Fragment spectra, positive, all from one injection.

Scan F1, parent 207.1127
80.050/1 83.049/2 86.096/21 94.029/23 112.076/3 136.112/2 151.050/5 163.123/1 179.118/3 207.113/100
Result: Ion formula C11H15N2O2+; adduct and structure open. Class: Carboxylic acids and derivatives. It comes off at 1.2 min.
Assigned peaks: m/z 80.050 C5H6N+ (loss of C6H9NO2); m/z 83.049 C5H7O+ (loss of C6H8N2O); m/z 86.096 C5H12N+ (loss of C6H3NO2); m/z 94.029 C5H4NO+ (loss of C6H11NO); m/z 112.076 C6H10NO+ (loss of C5H5NO); m/z 136.112 C9H14N+ (loss of C2HNO2); m/z 151.050 C7H7N2O2+ (loss of C4H8); m/z 179.118 C10H15N2O+ (loss of CO); m/z 207.113 precursor

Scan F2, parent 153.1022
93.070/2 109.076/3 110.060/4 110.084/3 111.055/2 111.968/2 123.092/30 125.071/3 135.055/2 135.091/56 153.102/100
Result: Ion C8H13N2O+, likely [M+H]+ of C8H12N2O; structure open. It comes off at 1.1 min.
Candidates for C8H12N2O [M+H]+, with the chance of each: 2-(3,6-dimethylpyrazin-2-yl)ethanol, Cc1cnc(C)c(CCO)n1 (30%); 2-(5,6-dimethylpyrazin-2-yl)ethanol, Cc1ncc(CCO)nc1C (7%); Cc1cnc(CCO)c(C)n1 (in silico) (6%); something else (57%)
Assigned peaks: m/z 109.076 C6H9N2+ (loss of C2H4O); m/z 110.060 C6H8NO+ (loss of C2H5N); m/z 111.055 C5H7N2O+ (loss of C3H6); m/z 123.092 C7H11N2+ (loss of CH2O); m/z 125.071 C6H9N2O+ (loss of C2H4); m/z 135.091 C8H11N2+ (loss of H2O); m/z 153.102 precursor

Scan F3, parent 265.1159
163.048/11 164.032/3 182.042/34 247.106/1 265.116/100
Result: Ion formula C11H18N2NaO4+; adduct and structure open. Another ion of the same compound would help confirm this. It comes off at 1.3 min.
Assigned peaks: m/z 163.048 C6H8N2NaO2+ (loss of C5H10O2); m/z 164.032 C6H7NNaO3+ (loss of C5H11NO); m/z 182.042 C6H9NNaO4+ (loss of C5H9N); m/z 265.116 precursor

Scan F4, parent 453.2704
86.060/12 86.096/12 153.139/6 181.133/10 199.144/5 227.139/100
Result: Ion formula C22H37N4O6+; adduct and structure open. Class: Carboxylic acids and derivatives. It comes off at 1.3 min.
Assigned peaks: m/z 86.060 C4H8NO+; m/z 86.096 C5H12N+; m/z 153.139 C9H17N2+; m/z 181.133 C10H17N2O+; m/z 199.144 C10H19N2O2+; m/z 227.139 C11H19N2O3+

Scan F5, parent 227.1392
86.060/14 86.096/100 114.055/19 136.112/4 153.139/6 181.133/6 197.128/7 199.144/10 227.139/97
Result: Ion C11H19N2O3+, likely [M+H]+ of C11H18N2O3; structure open. Class: Carboxylic acids and derivatives. It comes off at 1.1 min.
Candidates for C11H18N2O3 [M+H]+, with the chance of each: CC(C)CC1NC(=O)C2C(O)CCN2C1=O (27%); cyclo(L-Leu-L-4-Hyp), CC(C)CC1NC(=O)C2CC(O)CN2C1=O (12%); cyclo(2-Hydroxy-Pro-Leu), CC(C)CC1NC(=O)C2(O)CCCN2C1=O (9%); CCC(C)C1NC(=O)C2C(O)CCN2C1=O (6%); CC(C)CC1N=C(O)C2CCC(O)N2C1=O (6%); something else (40%)
Assigned peaks: m/z 86.060 C4H8NO+ (loss of C7H11NO2); m/z 86.096 C5H12N+ (loss of C6H7NO3); m/z 114.055 C5H8NO2+ (loss of C6H11NO); m/z 153.139 C9H17N2+ (loss of C2H2O3); m/z 181.133 C10H17N2O+ (loss of CH2O2); m/z 197.128 C10H17N2O2+ (loss of CH2O); m/z 199.144 C10H19N2O2+ (loss of CO); m/z 227.139 precursor

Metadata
Acquired on: Q Exactive
Run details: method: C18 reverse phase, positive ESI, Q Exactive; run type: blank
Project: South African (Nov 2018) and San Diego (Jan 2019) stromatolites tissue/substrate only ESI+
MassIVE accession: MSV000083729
